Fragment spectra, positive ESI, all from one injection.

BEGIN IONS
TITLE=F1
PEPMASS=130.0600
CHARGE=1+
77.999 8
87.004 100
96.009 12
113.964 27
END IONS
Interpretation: No confident match or formula. It comes off at 3.0 min.

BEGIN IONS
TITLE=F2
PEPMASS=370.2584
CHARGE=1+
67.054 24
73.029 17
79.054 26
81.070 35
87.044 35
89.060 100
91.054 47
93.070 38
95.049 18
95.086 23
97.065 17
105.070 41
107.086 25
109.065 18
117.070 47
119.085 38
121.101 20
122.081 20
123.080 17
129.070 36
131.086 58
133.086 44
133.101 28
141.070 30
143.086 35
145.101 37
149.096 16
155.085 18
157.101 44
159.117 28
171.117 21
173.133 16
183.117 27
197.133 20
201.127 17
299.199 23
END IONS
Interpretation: Level 3: related to the [M+NH4]+ ion of 7-hydroxy-1,4a-dimethyl-9-oxo-7-propan-2-yl-2,3,4,4b,5,6,10,10a-octahydrophenanthrene-1-carboxylic acid, CC(C)C1(O)C=C2C(=O)CC3C(C)(C(=O)O)CCCC3(C)C2CC1, with +H2O (+18.0106 Da). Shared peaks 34, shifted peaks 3. That gives C20H36NO5+. The formula is firmer than the structure. It comes off at 3.1 min.
Peak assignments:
m/z 67.054 C5H7+
m/z 73.029 C3H5O2+
m/z 79.054 C6H7+
m/z 81.070 C6H9+
m/z 87.044 C4H7O2+
m/z 91.054 C7H7+
m/z 93.070 C7H9+
m/z 95.049 C6H7O+
m/z 95.086 C7H11+
m/z 97.065 C6H9O+
m/z 105.070 C8H9+
m/z 107.086 C8H11+
m/z 109.065 C7H9O+
m/z 117.070 C9H9+
m/z 119.085 C9H11+
m/z 121.101 C9H13+
m/z 123.080 C8H11O+
m/z 129.070 C10H9+
m/z 131.086 C10H11+
m/z 133.101 C10H13+
m/z 143.086 C11H11+
m/z 145.101 C11H13+
m/z 149.096 C10H13O+
m/z 155.085 C12H11+
m/z 157.101 C12H13+
m/z 159.117 C12H15+
m/z 171.117 C13H15+
m/z 173.133 C13H17+
m/z 183.117 C14H15+
m/z 197.133 C15H17+
m/z 201.127 C14H17O+

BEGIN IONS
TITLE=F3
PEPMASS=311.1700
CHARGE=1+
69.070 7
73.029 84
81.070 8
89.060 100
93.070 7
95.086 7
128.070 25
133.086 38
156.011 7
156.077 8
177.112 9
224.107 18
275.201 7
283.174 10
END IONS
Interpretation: Likely formula C13H26O8 ([M+H]+, ion C13H27O8+). Class: Carboxylic acids and derivatives. It comes off at 3.1 min.
Peak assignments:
m/z 69.070 C5H9+
m/z 73.029 C3H5O2+
m/z 81.070 C6H9+
m/z 89.060 C4H9O2+
m/z 93.070 C7H9+
m/z 95.086 C7H11+
m/z 133.086 C6H13O3+
m/z 177.112 C8H17O4+
m/z 283.174 C12H27O7+ loss of CO
Candidates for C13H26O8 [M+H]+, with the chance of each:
0.55 O=COCCOCCOCCOCCOCCOCCO
0.03 O=C(O)CCOCCOCCOCCOCCOCCO
0.42 not listed

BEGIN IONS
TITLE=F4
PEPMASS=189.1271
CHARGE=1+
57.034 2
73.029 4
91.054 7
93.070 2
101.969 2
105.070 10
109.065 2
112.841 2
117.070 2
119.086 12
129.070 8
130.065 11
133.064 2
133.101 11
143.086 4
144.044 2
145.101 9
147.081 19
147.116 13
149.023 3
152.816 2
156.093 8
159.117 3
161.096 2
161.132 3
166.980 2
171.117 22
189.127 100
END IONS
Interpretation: The ion is C13H17O+. It comes off at 3.2 min.
Peak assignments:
m/z 57.034 C3H5O+
m/z 91.054 C7H7+ loss of C6H10O
m/z 93.070 C7H9+ loss of C6H8O
m/z 105.070 C8H9+ loss of C5H8O
m/z 109.065 C7H9O+ loss of C6H8
m/z 117.070 C9H9+ loss of C4H8O
m/z 119.086 C9H11+ loss of C4H6O
m/z 129.070 C10H9+ loss of C3H8O
m/z 133.064 C9H9O+ loss of C4H8
m/z 133.101 C10H13+ loss of C3H4O
m/z 143.086 C11H11+ loss of C2H6O
m/z 145.101 C11H13+ loss of C2H4O
m/z 147.081 C10H11O+ loss of C3H6
m/z 147.116 C11H15+ loss of C2H2O
m/z 156.093 C12H12+•
m/z 159.117 C12H15+ loss of CH2O
m/z 161.096 C11H13O+ loss of C2H4
m/z 161.132 C12H17+ loss of CO
m/z 171.117 C13H15+ loss of H2O
m/z 189.127 precursor

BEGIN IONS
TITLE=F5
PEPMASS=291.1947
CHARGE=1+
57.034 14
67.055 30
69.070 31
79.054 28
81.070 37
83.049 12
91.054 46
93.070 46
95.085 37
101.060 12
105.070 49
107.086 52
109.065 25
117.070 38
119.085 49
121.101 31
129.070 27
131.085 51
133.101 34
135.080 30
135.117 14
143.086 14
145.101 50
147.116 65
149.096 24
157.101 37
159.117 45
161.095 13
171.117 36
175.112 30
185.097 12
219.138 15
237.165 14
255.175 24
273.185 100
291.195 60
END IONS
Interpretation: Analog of 8-[3-oxo-2-[(E)-pent-2-enyl]cyclopenten-1-yl]octanoic acid (CCC=CCC1=C(CCCCCCCC(=O)O)CCC1=O); mass difference -2.0157, -H2. (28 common, 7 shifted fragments) Formula C18H26O3, [M+H]+. Most simply two fewer hydrogens (one more ring or double bond), position undetermined. The formula is firmer than the structure. It comes off at 3.2 min.
Peak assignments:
m/z 79.054 C6H7+
m/z 81.070 C6H9+
m/z 91.054 C7H7+
m/z 93.070 C7H9+
m/z 95.085 C7H11+
m/z 105.070 C8H9+
m/z 107.086 C8H11+
m/z 109.065 C7H9O+
m/z 117.070 C9H9+
m/z 119.085 C9H11+
m/z 121.101 C9H13+
m/z 129.070 C10H9+
m/z 131.085 C10H11+
m/z 133.101 C10H13+
m/z 135.080 C9H11O+
m/z 135.117 C10H15+
m/z 143.086 C11H11+
m/z 145.101 C11H13+
m/z 147.116 C11H15+
m/z 149.096 C10H13O+
m/z 157.101 C12H13+
m/z 159.117 C12H15+
m/z 161.095 C11H13O+
m/z 171.117 C13H15+
m/z 175.112 C12H15O+
m/z 219.138 C14H19O2+ loss of C4H8O
m/z 255.175 C18H23O+ loss of 2 H2O
m/z 273.185 C18H25O2+ loss of H2O
m/z 291.195 precursor

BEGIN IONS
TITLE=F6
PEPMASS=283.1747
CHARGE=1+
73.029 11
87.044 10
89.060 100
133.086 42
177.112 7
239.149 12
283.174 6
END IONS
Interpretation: Neutral formula C12H26O7 ([M+H]+); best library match Hexaethylene glycol, SMILES OCCOCCOCCOCCOCCOCCO. No standard was run, so an isomer is possible. Belongs to Organic oxygen compounds > Organooxygen compounds. It comes off at 3.4 min.
Peak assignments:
m/z 87.044 C4H7O2+
m/z 89.060 C4H9O2+ (*CCOCCO)
m/z 133.086 C6H13O3+ (*CCOCCOCCO)
m/z 177.112 C8H17O4+ (*CCOCCOCCOCCO)
m/z 239.149 C10H23O6+ loss of C2H4O
m/z 283.174 precursor

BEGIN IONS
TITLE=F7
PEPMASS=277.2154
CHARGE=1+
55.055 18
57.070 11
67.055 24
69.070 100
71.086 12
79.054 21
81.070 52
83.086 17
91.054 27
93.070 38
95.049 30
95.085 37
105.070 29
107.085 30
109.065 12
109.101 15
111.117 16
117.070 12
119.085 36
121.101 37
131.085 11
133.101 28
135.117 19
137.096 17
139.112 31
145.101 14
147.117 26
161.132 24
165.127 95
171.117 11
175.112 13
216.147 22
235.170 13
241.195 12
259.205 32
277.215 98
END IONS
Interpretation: The ion is C18H29O2+. It comes off at 3.4 min.
Peak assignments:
m/z 55.055 C4H7+
m/z 57.070 C4H9+
m/z 67.055 C5H7+
m/z 69.070 C5H9+
m/z 71.086 C5H11+
m/z 79.054 C6H7+
m/z 81.070 C6H9+
m/z 83.086 C6H11+
m/z 91.054 C7H7+
m/z 93.070 C7H9+
m/z 95.049 C6H7O+
m/z 95.085 C7H11+
m/z 105.070 C8H9+
m/z 107.085 C8H11+
m/z 109.065 C7H9O+
m/z 109.101 C8H13+
m/z 111.117 C8H15+
m/z 117.070 C9H9+
m/z 119.085 C9H11+
m/z 121.101 C9H13+
m/z 131.085 C10H11+
m/z 133.101 C10H13+
m/z 135.117 C10H15+
m/z 137.096 C9H13O+
m/z 139.112 C9H15O+
m/z 145.101 C11H13+
m/z 147.117 C11H15+
m/z 161.132 C12H17+
m/z 165.127 C11H17O+
m/z 175.112 C12H15O+
m/z 235.170 C15H23O2+ loss of C3H6
m/z 241.195 C18H25+ loss of 2 H2O
m/z 259.205 C18H27O+ loss of H2O
m/z 277.215 precursor

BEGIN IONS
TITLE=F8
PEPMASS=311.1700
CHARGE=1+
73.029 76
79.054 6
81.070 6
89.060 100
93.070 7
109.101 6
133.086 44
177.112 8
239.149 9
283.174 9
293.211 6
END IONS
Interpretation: Likely formula C13H26O8 ([M+H]+, ion C13H27O8+). Class: Carboxylic acids and derivatives. It comes off at 3.4 min.
Peak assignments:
m/z 73.029 C3H5O2+
m/z 79.054 C6H7+
m/z 81.070 C6H9+
m/z 89.060 C4H9O2+
m/z 93.070 C7H9+
m/z 109.101 C8H13+
m/z 133.086 C6H13O3+
m/z 177.112 C8H17O4+
m/z 239.149 C10H23O6+ loss of C3H4O2
m/z 283.174 C12H27O7+ loss of CO
Candidates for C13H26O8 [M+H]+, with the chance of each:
0.56 O=COCCOCCOCCOCCOCCOCCO
0.03 O=C(O)CCOCCOCCOCCOCCOCCO
0.41 not listed

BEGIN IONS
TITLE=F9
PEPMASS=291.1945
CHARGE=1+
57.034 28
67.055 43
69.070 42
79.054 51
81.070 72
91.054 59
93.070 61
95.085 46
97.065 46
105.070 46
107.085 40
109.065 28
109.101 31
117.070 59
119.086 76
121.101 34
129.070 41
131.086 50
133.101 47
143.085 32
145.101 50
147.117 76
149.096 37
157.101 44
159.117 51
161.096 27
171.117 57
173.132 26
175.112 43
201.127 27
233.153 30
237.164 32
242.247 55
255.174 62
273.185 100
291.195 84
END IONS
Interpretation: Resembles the [M+H]+ spectrum of 8-[3-oxo-2-[(E)-pent-2-enyl]cyclopenten-1-yl]octanoic acid (CCC=CCC1=C(CCCCCCCC(=O)O)CCC1=O, m/z 293.2111); the precursor differs by -H2. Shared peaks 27, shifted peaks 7. Formula C18H26O3, [M+H]+. The scaffold is a hypothesis. It comes off at 3.6 min.
Peak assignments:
m/z 79.054 C6H7+
m/z 81.070 C6H9+
m/z 91.054 C7H7+
m/z 93.070 C7H9+
m/z 95.085 C7H11+
m/z 97.065 C6H9O+
m/z 105.070 C8H9+
m/z 107.085 C8H11+
m/z 109.065 C7H9O+
m/z 109.101 C8H13+
m/z 117.070 C9H9+
m/z 119.086 C9H11+
m/z 121.101 C9H13+
m/z 129.070 C10H9+
m/z 131.086 C10H11+
m/z 133.101 C10H13+
m/z 143.085 C11H11+
m/z 145.101 C11H13+
m/z 147.117 C11H15+
m/z 149.096 C10H13O+
m/z 157.101 C12H13+
m/z 159.117 C12H15+
m/z 161.096 C11H13O+
m/z 171.117 C13H15+
m/z 173.132 C13H17+
m/z 175.112 C12H15O+
m/z 201.127 C14H17O+ loss of C4H10O2
m/z 233.153 C15H21O2+ loss of C3H6O
m/z 255.174 C18H23O+ loss of 2 H2O
m/z 273.185 C18H25O2+ loss of H2O
m/z 291.195 precursor

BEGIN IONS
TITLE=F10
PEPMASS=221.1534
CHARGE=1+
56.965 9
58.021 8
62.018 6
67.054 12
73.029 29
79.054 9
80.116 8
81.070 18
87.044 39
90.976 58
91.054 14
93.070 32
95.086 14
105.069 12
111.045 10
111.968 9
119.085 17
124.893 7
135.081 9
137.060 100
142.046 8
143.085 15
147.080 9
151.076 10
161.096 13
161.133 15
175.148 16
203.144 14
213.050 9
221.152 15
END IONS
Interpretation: The ion is C14H21O2+. It comes off at 3.6 min.
Peak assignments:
m/z 67.054 C5H7+
m/z 73.029 C3H5O2+
m/z 79.054 C6H7+
m/z 81.070 C6H9+
m/z 87.044 C4H7O2+
m/z 91.054 C7H7+
m/z 93.070 C7H9+
m/z 95.086 C7H11+
m/z 105.069 C8H9+
m/z 111.045 C6H7O2+
m/z 119.085 C9H11+
m/z 135.081 C9H11O+ loss of C5H10O
m/z 137.060 C8H9O2+ loss of C6H12
m/z 143.085 C11H11+ loss of C3H10O2
m/z 147.080 C10H11O+ loss of C4H10O
m/z 151.076 C9H11O2+ loss of C5H10
m/z 161.096 C11H13O+ loss of C3H8O
m/z 161.133 C12H17+ loss of C2H4O2
m/z 175.148 C13H19+ loss of CH2O2
m/z 203.144 C14H19O+ loss of H2O
m/z 221.152 precursor

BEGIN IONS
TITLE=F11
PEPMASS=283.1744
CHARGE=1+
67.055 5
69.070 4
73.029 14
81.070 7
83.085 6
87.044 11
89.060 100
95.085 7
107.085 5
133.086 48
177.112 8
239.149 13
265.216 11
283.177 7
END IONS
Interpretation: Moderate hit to Hexaethylene glycol, OCCOCCOCCOCCOCCOCCO; C12H26O7 as [M+H]+. The formula is firmer than the structure. Compound class: Organooxygen compounds. It comes off at 3.6 min.
Peak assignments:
m/z 87.044 C4H7O2+
m/z 89.060 C4H9O2+
m/z 133.086 C6H13O3+
m/z 177.112 C8H17O4+
m/z 239.149 C10H23O6+ loss of C2H4O
m/z 283.177 precursor

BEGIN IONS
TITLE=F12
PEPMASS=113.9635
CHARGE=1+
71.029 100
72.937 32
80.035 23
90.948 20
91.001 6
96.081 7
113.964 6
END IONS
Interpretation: No annotation. It comes off at 3.7 min.

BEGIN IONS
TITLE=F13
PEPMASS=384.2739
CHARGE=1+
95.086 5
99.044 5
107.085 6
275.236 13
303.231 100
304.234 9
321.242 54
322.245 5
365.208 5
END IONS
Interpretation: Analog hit: 5-(1,2,4a,5-tetramethyl-7-oxo-3,4,8,8a-tetrahydro-2H-naphthalen-1-yl)-3-methylpentanoic acid | CC1=CC(=O)CC2C1(C)CCC(C)C2(C)CCC(C)CC(=O)O | [M+NH4]+ | delta +46.0055 | +CH2O2. (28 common, 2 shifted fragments) So [M+NH4]+ of C21H34O5. The link is tentative. It comes off at 3.7 min.
Peak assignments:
m/z 95.086 C7H11+
m/z 107.085 C8H11+
m/z 275.236 C19H31O+
m/z 303.231 C20H31O2+ loss of CH7NO3
m/z 321.242 C20H33O3+ loss of CH5NO2

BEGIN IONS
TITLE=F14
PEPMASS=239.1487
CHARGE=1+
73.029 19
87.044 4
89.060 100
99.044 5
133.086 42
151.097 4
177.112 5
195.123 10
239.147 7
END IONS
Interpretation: The ion is C10H23O6+. Class: Organooxygen compounds. It comes off at 3.7 min.
Peak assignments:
m/z 73.029 C3H5O2+
m/z 87.044 C4H7O2+
m/z 89.060 C4H9O2+
m/z 99.044 C5H7O2+
m/z 133.086 C6H13O3+
m/z 151.097 C6H15O4+ loss of C4H8O2
m/z 177.112 C8H17O4+ loss of C2H6O2
m/z 195.123 C8H19O5+ loss of C2H4O
m/z 239.147 precursor

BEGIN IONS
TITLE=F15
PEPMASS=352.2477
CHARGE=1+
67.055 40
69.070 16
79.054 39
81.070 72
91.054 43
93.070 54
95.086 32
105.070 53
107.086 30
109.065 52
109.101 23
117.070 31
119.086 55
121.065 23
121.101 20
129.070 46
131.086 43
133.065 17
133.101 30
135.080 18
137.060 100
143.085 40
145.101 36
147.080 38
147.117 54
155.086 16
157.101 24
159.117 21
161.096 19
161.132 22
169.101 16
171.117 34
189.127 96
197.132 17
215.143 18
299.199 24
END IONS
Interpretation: Likely formula C20H30O4 ([M+NH4]+, ion C20H34NO4+). It comes off at 3.7 min.
Peak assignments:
m/z 67.055 C5H7+
m/z 69.070 C5H9+
m/z 79.054 C6H7+
m/z 81.070 C6H9+
m/z 91.054 C7H7+
m/z 93.070 C7H9+
m/z 95.086 C7H11+
m/z 105.070 C8H9+
m/z 107.086 C8H11+
m/z 109.065 C7H9O+
m/z 109.101 C8H13+
m/z 117.070 C9H9+
m/z 119.086 C9H11+
m/z 121.065 C8H9O+
m/z 121.101 C9H13+
m/z 129.070 C10H9+
m/z 131.086 C10H11+
m/z 133.065 C9H9O+
m/z 133.101 C10H13+
m/z 135.080 C9H11O+
m/z 137.060 C8H9O2+
m/z 143.085 C11H11+
m/z 145.101 C11H13+
m/z 147.080 C10H11O+
m/z 147.117 C11H15+
m/z 155.086 C12H11+
m/z 157.101 C12H13+
m/z 159.117 C12H15+
m/z 161.096 C11H13O+
m/z 161.132 C12H17+
m/z 169.101 C13H13+
m/z 171.117 C13H15+
m/z 189.127 C13H17O+
m/z 299.199 C20H27O2+ loss of 2 H2O + NH3

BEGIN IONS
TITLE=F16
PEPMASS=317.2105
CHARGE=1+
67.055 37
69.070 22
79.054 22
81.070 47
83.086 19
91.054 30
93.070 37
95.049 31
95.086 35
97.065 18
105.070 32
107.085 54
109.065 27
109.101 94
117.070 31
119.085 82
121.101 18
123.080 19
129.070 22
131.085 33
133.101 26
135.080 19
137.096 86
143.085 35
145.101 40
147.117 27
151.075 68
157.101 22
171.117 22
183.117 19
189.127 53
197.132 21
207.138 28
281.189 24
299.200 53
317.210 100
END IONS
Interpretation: Likely formula C20H28O3 ([M+H]+, ion C20H29O3+). It comes off at 3.8 min.
Peak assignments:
m/z 67.055 C5H7+
m/z 69.070 C5H9+
m/z 79.054 C6H7+
m/z 81.070 C6H9+
m/z 83.086 C6H11+
m/z 91.054 C7H7+
m/z 93.070 C7H9+
m/z 95.049 C6H7O+
m/z 95.086 C7H11+
m/z 97.065 C6H9O+
m/z 105.070 C8H9+
m/z 107.085 C8H11+
m/z 109.065 C7H9O+
m/z 109.101 C8H13+
m/z 117.070 C9H9+
m/z 119.085 C9H11+
m/z 121.101 C9H13+
m/z 123.080 C8H11O+
m/z 129.070 C10H9+
m/z 131.085 C10H11+
m/z 133.101 C10H13+
m/z 135.080 C9H11O+
m/z 137.096 C9H13O+
m/z 143.085 C11H11+
m/z 145.101 C11H13+
m/z 147.117 C11H15+
m/z 151.075 C9H11O2+
m/z 157.101 C12H13+
m/z 171.117 C13H15+
m/z 183.117 C14H15+
m/z 189.127 C13H17O+
m/z 197.132 C15H17+
m/z 207.138 C13H19O2+
m/z 281.189 C20H25O+ loss of 2 H2O
m/z 299.200 C20H27O2+ loss of H2O
m/z 317.210 precursor
Candidates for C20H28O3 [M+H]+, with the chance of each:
0.18 hydroxyretinoate, CC(C=CC1=C(C)C(O)CCC1(C)C)=CC=CC(C)=CC(=O)O
0.07 CC(C=CC1=C(C)C(=O)C(O)CC1(C)C)=CC=CC(C)=CCO
0.05 CC(C=CC=C(C)C=CC(=O)C1(C)CC(O)CC1(C)C)=CC=O
0.03 CC(C=CC=C(C)C=CC12OC1(C)CC(O)CC2(C)C)=CC=O (in silico)
0.67 not listed

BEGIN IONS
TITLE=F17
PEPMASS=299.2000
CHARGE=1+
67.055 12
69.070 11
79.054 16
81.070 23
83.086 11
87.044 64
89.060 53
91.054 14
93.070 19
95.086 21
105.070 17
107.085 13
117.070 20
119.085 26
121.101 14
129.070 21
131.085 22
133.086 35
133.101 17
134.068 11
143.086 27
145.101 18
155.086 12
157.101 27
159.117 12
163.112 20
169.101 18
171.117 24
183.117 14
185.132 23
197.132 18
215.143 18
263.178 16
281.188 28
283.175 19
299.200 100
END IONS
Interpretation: The ion is C20H27O2+. It comes off at 3.8 min.
Peak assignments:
m/z 67.055 C5H7+
m/z 69.070 C5H9+
m/z 79.054 C6H7+
m/z 81.070 C6H9+
m/z 83.086 C6H11+
m/z 87.044 C4H7O2+
m/z 91.054 C7H7+
m/z 93.070 C7H9+
m/z 95.086 C7H11+
m/z 105.070 C8H9+
m/z 107.085 C8H11+
m/z 117.070 C9H9+
m/z 119.085 C9H11+
m/z 121.101 C9H13+
m/z 129.070 C10H9+
m/z 131.085 C10H11+
m/z 133.101 C10H13+
m/z 143.086 C11H11+
m/z 145.101 C11H13+
m/z 155.086 C12H11+
m/z 157.101 C12H13+
m/z 159.117 C12H15+
m/z 163.112 C11H15O+
m/z 169.101 C13H13+
m/z 171.117 C13H15+
m/z 183.117 C14H15+
m/z 185.132 C14H17+
m/z 197.132 C15H17+
m/z 215.143 C15H19O+ loss of C5H8O
m/z 299.200 precursor

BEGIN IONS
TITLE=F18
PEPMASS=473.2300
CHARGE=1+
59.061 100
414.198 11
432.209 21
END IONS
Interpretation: Unknown. It comes off at 3.8 min.

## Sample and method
Source given for the study: environmental samples
Instrument: Q Exactive
Preparation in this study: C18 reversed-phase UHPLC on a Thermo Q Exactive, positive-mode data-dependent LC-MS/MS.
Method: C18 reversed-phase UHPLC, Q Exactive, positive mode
Data set: EMP 500 Metabolomics
Keywords: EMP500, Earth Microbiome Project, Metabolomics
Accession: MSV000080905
